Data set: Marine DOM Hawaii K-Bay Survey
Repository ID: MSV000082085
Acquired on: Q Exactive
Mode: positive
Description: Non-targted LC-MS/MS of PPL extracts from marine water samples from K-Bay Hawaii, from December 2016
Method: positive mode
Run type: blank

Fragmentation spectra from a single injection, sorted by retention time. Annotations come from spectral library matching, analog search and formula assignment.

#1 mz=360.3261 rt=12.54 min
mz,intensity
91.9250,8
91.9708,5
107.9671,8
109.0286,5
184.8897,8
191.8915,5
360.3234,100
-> Not annotated.

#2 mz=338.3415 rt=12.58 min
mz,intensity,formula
81.0701,43,C6H9+
83.0857,73,C6H11+
95.0856,47,C7H11+
97.1013,71,C7H13+
100.0757,20,C5H10NO+
109.1013,27,C8H13+
111.1169,35,C8H15+
114.0914,22,C6H12NO+
121.1012,29,C9H13+
135.1168,32,C10H15+
149.1326,24,C11H17+ (C11H27NO lost)
303.3040,37,C22H39+ (H2O + NH3 lost)
321.3150,47,C22H41O+ (NH3 lost)
338.3416,100,precursor
-> The ion is C22H44NO+. Possibly formed in the source.

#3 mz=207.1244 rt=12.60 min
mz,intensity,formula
83.0606,19,C4H7N2+ (C6H8N2O lost)
84.0445,6,C4H6NO+ (C6H9N3 lost)
124.0871,32,C6H10N3+ (C4H5NO lost)
125.0713,6,C6H9N2O+ (C4H6N2 lost)
148.0870,33,C8H10N3+ (C2H5NO lost)
149.0711,8,C8H9N2O+ (C2H6N2 lost)
149.1078,2,
150.0662,9,C7H8N3O+ (C3H7N lost)
165.1136,100,C8H13N4+ (C2H2O lost)
166.0976,45,C8H12N3O+ (C2H3N lost)
166.1190,9,
167.0805,7,
190.0981,13,C10H12N3O+ (NH3 lost)
207.1244,34,precursor
-> The ion is C10H15N4O+.

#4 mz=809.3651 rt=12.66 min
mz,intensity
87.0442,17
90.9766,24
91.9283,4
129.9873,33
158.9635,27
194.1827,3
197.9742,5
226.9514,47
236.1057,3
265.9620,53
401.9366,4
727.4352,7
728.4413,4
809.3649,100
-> Unknown.

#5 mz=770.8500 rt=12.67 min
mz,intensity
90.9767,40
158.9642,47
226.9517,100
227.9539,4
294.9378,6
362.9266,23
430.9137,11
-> No annotation.

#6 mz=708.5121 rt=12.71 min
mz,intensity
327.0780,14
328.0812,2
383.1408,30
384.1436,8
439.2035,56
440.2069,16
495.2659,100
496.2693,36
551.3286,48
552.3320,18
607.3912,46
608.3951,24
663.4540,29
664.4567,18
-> No confident match or formula.

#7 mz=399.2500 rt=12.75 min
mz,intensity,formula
80.9191,6,
83.0857,29,C6H11+
98.9845,9,H4O4P+
101.0962,35,C6H13O+
143.0104,17,C2H8O5P+
175.0036,6,
199.0729,100,C6H16O5P+
200.0760,8,
233.2721,8,
260.0967,7,
299.1615,39,C12H28O6P+ (C6H12O lost)
311.2936,11,
337.8998,7,
-> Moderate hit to Tri(butoxyethyl)phosphate, CCCCOCCOP(=O)(OCCOCCCC)OCCOCCCC; C18H39O7P as [M+H]+. The formula is firmer than the structure. (Organic acids and derivatives > Organic phosphoric acids and derivatives)

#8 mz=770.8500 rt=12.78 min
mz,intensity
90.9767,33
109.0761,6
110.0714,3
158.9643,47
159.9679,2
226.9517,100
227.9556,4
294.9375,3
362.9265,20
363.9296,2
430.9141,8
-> Unassigned.
